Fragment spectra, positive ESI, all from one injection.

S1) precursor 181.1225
135.117:999[C10H15+ (loss of CH2O2)] 181.122:959[C11H17O2+ precursor] 145.101:330[C11H13+ (loss of 2 H2O)] 107.086:221[C8H11+ (loss of C3H6O2)] 121.101:111[C9H13+ (loss of C2H4O2)] 139.075:100[C8H11O2+ (loss of C3H6)] 95.086:81[C7H11+ (loss of C4H6O2)] 123.081:57[C8H11O+ (loss of C3H6O)] 163.111:54[C11H15O+ (loss of H2O)] 93.070:52[C7H9+ (loss of C4H8O2)] 153.127:44[C10H17O+ (loss of CO)] 119.086:40[C9H11+ (loss of C2H6O2)] 137.132:26[C10H17+ (loss of CO2)] 125.060:23[C7H9O2+ (loss of C4H8)]
Identity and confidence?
Level 2: Dihydroactinidiolide | C11H16O2 | [M+H]+ | CC1(C)CCCC2(C)OC(=O)C=C12. Compound class: Organoheterocyclic compounds / Benzofurans. It comes off at 362 s.

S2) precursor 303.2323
267.211:999[C20H27+ (loss of 2 H2O)] 205.000:491 175.148:407[C13H19+ (loss of C7H12O2)] 257.190:386[C18H25O+ (loss of C2H6O)] 303.231:378[C20H31O2+ precursor] 221.154:351[C14H21O2+ (loss of C6H10)] 243.211:281[C18H27+ (loss of C2H4O2)] 207.138:251[C13H19O2+ (loss of C7H12)] 201.164:242[C15H21+ (loss of C5H10O2)] 247.169:215[C16H23O2+ (loss of C4H8)] 284.066:215 189.163:207[C14H21+ (loss of C6H10O2)] 147.117:206[C11H15+ (loss of C9H16O2)] 239.179:188[C18H23+ (loss of C2H8O2)]
Identity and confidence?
Ion formula C20H31O2+; adduct and structure open. Estimated probability 1.00. It comes off at 1241 s.

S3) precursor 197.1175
135.117:999[C10H15+ (loss of CH2O3)] 161.096:652[C11H13O+ (loss of 2 H2O)] 197.117:438[C11H17O3+ precursor] 133.101:280[C10H13+ (loss of CH2O2 + H2O)] 179.107:176[C11H15O2+ (loss of H2O)] 107.086:146[C8H11+ (loss of C3H6O3)] 151.112:70[C10H15O+ (loss of CH2O2)] 121.065:41[C8H9O+ (loss of C3H8O2)] 93.070:35[C7H9+ (loss of C4H8O3)] 137.096:26[C9H13O+ (loss of C2H4O2)]
Best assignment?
Formula C11H16O3, ion [M+H]+. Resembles Loliolide (CC1(C)CC(O)CC2(C)OC(=O)C=C12) but not peak for peak; possibly an isomer. Class: Organoheterocyclic compounds / Benzofurans. It comes off at 133 s.

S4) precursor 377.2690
285.221:999[C20H29O+ (loss of C3H8O3)] 267.210:584[C20H27+ (loss of C3H10O4)] 205.001:166 201.164:150[C15H21+ (loss of C8H16O4)] 257.226:97[C19H29+ (loss of C4H8O4)] 243.210:96[C18H27+ (loss of C5H10O4)] 284.066:94 187.148:92[C14H19+ (loss of C9H18O4)] 377.268:91[C23H37O4+ precursor] 257.190:51[C18H25O+ (loss of C5H12O3)] 173.132:46[C13H17+] 183.116:45[C14H15+ (loss of C9H22O4)] 225.163:45 204.917:43
Best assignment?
Ion formula C23H37O4+; adduct and structure open. Estimated probability 1.00. It comes off at 1083 s.

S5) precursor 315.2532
259.190:999[C14H27O4+ (loss of C4H8)] 203.128:458[C10H19O4+ (loss of C8H16)] 185.117:323[C10H17O3+ (loss of C8H18O)] 204.997:99 139.112:56[C9H15O+ (loss of C9H20O3)] 284.067:53 121.101:34[C9H13+ (loss of C9H22O4)] 149.096:32[C10H13O+ (loss of C8H22O3)]
Identity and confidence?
Level 2: Dibutyl sebacate | C18H34O4 | [M+H]+ | C(CC)COC(=O)CCCCCCCCC(=O)OCCCC. Class: Lipids and lipid-like molecules > Fatty Acyls. It comes off at 1396 s.

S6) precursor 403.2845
311.236:999[C22H31O+ (loss of C3H8O3)] 293.225:529[C22H29+ (loss of C3H10O4)] 204.997:330 284.066:162 269.226:122[C20H29+ (loss of C5H10O4)] 389.466:94 302.335:64 283.240:61 283.205:61[C20H27O+ (loss of C5H12O3)] 241.159:56[C17H21O+ (loss of C8H18O3)] 161.196:51 225.051:50 229.941:49 227.180:47[C17H23+ (loss of C8H16O4)]
Best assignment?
Ion formula C25H39O4+; adduct and structure open. Estimated probability 0.97. It comes off at 1205 s.

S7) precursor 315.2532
259.190:999[C14H27O4+ (loss of C4H8)] 203.128:456[C10H19O4+ (loss of C8H16)] 185.117:354[C10H17O3+ (loss of C8H18O)] 204.996:115 284.066:56 139.112:55[C9H15O+ (loss of C9H20O3)] 121.102:34[C9H13+ (loss of C9H22O4)] 167.106:30[C10H15O2+ (loss of C8H20O2)] 204.911:25 302.356:20
Annotation?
Formula C18H34O4, ion [M+H]+. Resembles Dibutyl sebacate (C(CCCCC(=O)OCCCC)CCCC(=O)OCCCC) but not peak for peak; possibly an isomer. It comes off at 1401 s.

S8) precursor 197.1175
135.117:999[C10H15+ (loss of CH2O3)] 161.096:669[C11H13O+ (loss of 2 H2O)] 197.117:389[C11H17O3+ precursor] 133.101:254[C10H13+ (loss of CH2O2 + H2O)] 179.107:177[C11H15O2+ (loss of H2O)] 107.086:163[C8H11+ (loss of C3H6O3)] 151.112:68[C10H15O+ (loss of CH2O2)] 121.065:47[C8H9O+ (loss of C3H8O2)] 93.070:44[C7H9+ (loss of C4H8O3)] 137.096:38[C9H13O+ (loss of C2H4O2)] 119.086:24[C9H11+ (loss of C2H6O3)]
Annotation?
[M+H]+ of Loliolide (C11H16O3); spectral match. C1C(O)CC2(C)OC(=O)C=C2C1(C)C. It comes off at 128 s.

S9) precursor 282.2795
247.242:999[C18H31+ (loss of H2O + NH3)] 204.997:341 163.149:162 282.279:99[C18H36NO+ precursor] 149.132:97[C11H17+ (loss of C7H19NO)] 135.117:97[C10H15+ (loss of C8H21NO)] 177.163:95 191.180:65 95.086:56[C7H11+ (loss of C11H25NO)] 78.975:54 226.215:52 205.082:51 143.818:50 265.255:49
Annotation?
Ion formula C18H36NO+; adduct and structure open. Estimated probability 0.95. It comes off at 1402 s.

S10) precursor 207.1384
147.117:999[C11H15+ (loss of C2H4O2)] 205.004:448 207.138:323[C13H19O2+ precursor] 145.101:231[C11H13+ (loss of C2H6O2)] 174.104:212[C12H14O+•] 171.116:197[C13H15+ (loss of 2 H2O)] 151.096:156 123.117:146[C9H15+ (loss of C4H4O2)] 156.093:122[C12H12+•] 89.060:117 131.086:105[C10H11+ (loss of C3H8O2)] 133.086:99 147.080:96[C10H11O+ (loss of C3H8O)] 205.089:96
What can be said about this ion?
Ion formula C13H19O2+; adduct and structure open. Estimated probability 0.94. It comes off at 294 s.

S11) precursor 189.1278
189.127:999[C13H17O+ precursor] 147.117:645[C11H15+ (loss of C2H2O)] 156.093:269[C12H12+•] 159.117:227[C12H15+ (loss of CH2O)] 145.101:225[C11H13+ (loss of C2H4O)] 171.117:202[C13H15+ (loss of H2O)] 178.004:68 65.886:65 118.098:64 90.115:59 70.920:59
Which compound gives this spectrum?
Ion formula C13H17O+; adduct and structure open. Estimated probability 0.99. It comes off at 288 s.

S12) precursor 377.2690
285.221:999[C20H29O+ (loss of C3H8O3)] 267.211:575[C20H27+ (loss of C3H10O4)] 205.004:241 201.164:159[C15H21+ (loss of C8H16O4)] 284.067:144 377.269:98[C23H37O4+ precursor] 204.995:90 257.226:85[C19H29+ (loss of C4H8O4)] 303.232:72[C20H31O2+ (loss of C3H6O2)] 243.211:67[C18H27+ (loss of C5H10O4)] 187.148:66[C14H19+ (loss of C9H18O4)] 257.190:54[C18H25O+ (loss of C5H12O3)] 204.920:53 204.985:52
Best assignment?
Ion formula C23H37O4+; adduct and structure open. Estimated probability 1.00. It comes off at 1087 s.

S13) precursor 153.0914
111.044:999[C6H7O2+ (loss of C3H6)] 153.091:593[C9H13O2+ precursor] 125.096:119[C8H13O+ (loss of CO)] 57.034:41[C3H5O+ (loss of C6H8O)]
Best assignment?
Ion formula C9H13O2+; adduct and structure open. Estimated probability 1.00. It comes off at 186 s.

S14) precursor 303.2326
267.211:999[C20H27+ (loss of 2 H2O)] 257.190:456[C18H25O+ (loss of C2H6O)] 204.998:416 175.148:386[C13H19+ (loss of C7H12O2)] 303.231:360[C20H31O2+ precursor] 221.154:315[C14H21O2+ (loss of C6H10)] 207.138:280[C13H19O2+ (loss of C7H12)] 201.164:278[C15H21+ (loss of C5H10O2)] 189.164:269[C14H21+ (loss of C6H10O2)] 161.133:264[C12H17+ (loss of C8H14O2)] 247.169:240[C16H23O2+ (loss of C4H8)] 147.117:230[C11H15+ (loss of C9H16O2)] 261.185:222[C17H25O2+ (loss of C3H6)] 215.143:214[C15H19O+ (loss of C5H12O)]
Identity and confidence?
Ion formula C20H31O2+; adduct and structure open. Estimated probability 1.00. It comes off at 1236 s.

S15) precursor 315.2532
259.190:999[C14H27O4+ (loss of C4H8)] 203.128:507[C10H19O4+ (loss of C8H16)] 185.117:337[C10H17O3+ (loss of C8H18O)] 204.997:104 139.112:61[C9H15O+ (loss of C9H20O3)] 284.067:48 167.107:25[C10H15O2+ (loss of C8H20O2)] 121.102:23[C9H13+ (loss of C9H22O4)] 274.235:23 149.096:22[C10H13O+ (loss of C8H22O3)]
Best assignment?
Neutral formula C18H34O4 ([M+H]+); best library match Dibutyl sebacate, SMILES O=C(CCCCCCCCC(=O)OCCCC)OCCCC. Compound class: Lipids and lipid-like molecules > Fatty Acyls. It comes off at 1399 s.

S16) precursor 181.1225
181.122:999[C11H17O2+ precursor] 135.117:978[C10H15+ (loss of CH2O2)] 145.101:346[C11H13+ (loss of 2 H2O)] 107.086:240[C8H11+ (loss of C3H6O2)] 139.075:119[C8H11O2+ (loss of C3H6)] 121.101:108[C9H13+ (loss of C2H4O2)] 95.086:78[C7H11+ (loss of C4H6O2)] 163.112:69[C11H15O+ (loss of H2O)] 123.080:55[C8H11O+ (loss of C3H6O)] 93.070:49[C7H9+ (loss of C4H8O2)] 153.127:48[C10H17O+ (loss of CO)] 119.086:39[C9H11+ (loss of C2H6O2)] 137.133:24[C10H17+ (loss of CO2)]
Identity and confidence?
Dihydroactinidiolide, C11H16O2, [M+H]+, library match (level 2). SMILES CC1(C)CCCC2(C)OC(=O)C=C12. It comes off at 360 s.

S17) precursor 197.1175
135.117:999[C10H15+ (loss of CH2O3)] 161.096:746[C11H13O+ (loss of 2 H2O)] 197.117:492[C11H17O3+ precursor] 133.101:252[C10H13+ (loss of CH2O2 + H2O)] 179.107:181[C11H15O2+ (loss of H2O)] 107.086:135[C8H11+ (loss of C3H6O3)] 151.112:66[C10H15O+ (loss of CH2O2)] 137.096:52[C9H13O+ (loss of C2H4O2)] 121.065:42[C8H9O+ (loss of C3H8O2)] 195.087:41 93.070:31[C7H9+ (loss of C4H8O3)] 179.045:30 119.926:26 81.966:26
Identity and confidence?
C11H16O3, [M+H]+: Loliolide or an isomer (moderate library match). CC1(C)CC(O)CC2(C)OC(=O)C=C12. Belongs to Organoheterocyclic compounds > Benzofurans. It comes off at 136 s.

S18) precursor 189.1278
189.127:999[C13H17O+ precursor] 147.117:611[C11H15+ (loss of C2H2O)] 156.093:249[C12H12+•] 159.117:227[C12H15+ (loss of CH2O)] 145.101:206[C11H13+ (loss of C2H4O)] 171.116:167[C13H15+ (loss of H2O)] 91.113:63 80.006:54 89.060:53 180.851:53 140.971:52 67.895:50 90.877:50 163.941:49
Which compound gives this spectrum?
Ion formula C13H17O+; adduct and structure open. Estimated probability 0.99. It comes off at 291 s.

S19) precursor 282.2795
247.242:999[C18H31+ (loss of H2O + NH3)] 204.995:305 282.279:144[C18H36NO+ precursor] 135.117:111[C10H15+ (loss of C8H21NO)] 163.148:103 149.133:84[C11H17+ (loss of C7H19NO)] 151.148:69[C11H19+ (loss of C7H17NO)] 191.179:69 177.164:66 199.003:57 204.912:54 205.081:53 95.086:51[C7H11+ (loss of C11H25NO)] 226.216:51[C14H28NO+ (loss of C4H8)]
Identity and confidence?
Ion formula C18H36NO+; adduct and structure open. Estimated probability 0.95. It comes off at 1399 s.

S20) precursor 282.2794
247.242:999[C18H31+ (loss of H2O + NH3)] 204.997:503 149.132:158[C11H17+ (loss of C7H19NO)] 135.117:140[C10H15+ (loss of C8H21NO)] 204.911:101 163.148:91 212.199:81 251.870:81 205.082:81 191.180:79 254.219:75 231.849:68 203.170:67 164.872:64
Identity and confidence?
Ion formula C18H36NO+; adduct and structure open. Estimated probability 0.95. It comes off at 1404 s.

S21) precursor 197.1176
135.117:999[C10H15+ (loss of CH2O3)] 161.096:690[C11H13O+ (loss of 2 H2O)] 197.117:475[C11H17O3+ precursor] 133.101:294[C10H13+ (loss of CH2O2 + H2O)] 179.107:199[C11H15O2+ (loss of H2O)] 107.086:164[C8H11+ (loss of C3H6O3)] 151.112:77[C10H15O+ (loss of CH2O2)] 165.887:63 119.086:60[C9H11+ (loss of C2H6O3)] 52.901:57 161.191:52 71.017:49 87.107:48 140.041:47
What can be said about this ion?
Level 3: C11H16O3 | [M+H]+ | Loliolide or isomer | O=C1C=C2C(C)(C)CC(O)CC2(C)O1. It comes off at 138 s.

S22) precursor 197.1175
135.117:999[C10H15+ (loss of CH2O3)] 161.096:649[C11H13O+ (loss of 2 H2O)] 197.117:407[C11H17O3+ precursor] 133.101:233[C10H13+ (loss of CH2O2 + H2O)] 179.107:165[C11H15O2+ (loss of H2O)] 107.086:143[C8H11+ (loss of C3H6O3)] 151.112:79[C10H15O+ (loss of CH2O2)] 121.065:48[C8H9O+ (loss of C3H8O2)] 137.096:41[C9H13O+ (loss of C2H4O2)] 93.070:35[C7H9+ (loss of C4H8O3)] 119.086:24[C9H11+ (loss of C2H6O3)]
Which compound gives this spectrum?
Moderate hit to Loliolide, CC1(C)CC(O)CC2(C)OC(=O)C=C12; C11H16O3 as [M+H]+. The formula is firmer than the structure. Compound class: Benzofurans. It comes off at 130 s.

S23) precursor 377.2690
285.221:999[C20H29O+ (loss of C3H8O3)] 267.210:651[C20H27+ (loss of C3H10O4)] 205.000:187 201.164:180[C15H21+ (loss of C8H16O4)] 377.268:110[C23H37O4+ precursor] 284.067:105 187.149:83[C14H19+ (loss of C9H18O4)] 257.226:73[C19H29+ (loss of C4H8O4)] 243.211:61[C18H27+ (loss of C5H10O4)] 257.189:60[C18H25O+ (loss of C5H12O3)] 239.179:55 173.133:51[C13H17+] 199.148:48[C15H19+ (loss of C8H18O4)] 303.232:45[C20H31O2+ (loss of C3H6O2)]
Identity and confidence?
Ion formula C23H37O4+; adduct and structure open. Estimated probability 1.00. It comes off at 1081 s.

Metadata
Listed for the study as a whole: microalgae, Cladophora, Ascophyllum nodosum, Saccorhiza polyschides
Acquired on: LTQ Orbitrap
Strain: CCAP 940-1B
Extract: ethyl acetate
Material: microalgal culture extract
Dataset: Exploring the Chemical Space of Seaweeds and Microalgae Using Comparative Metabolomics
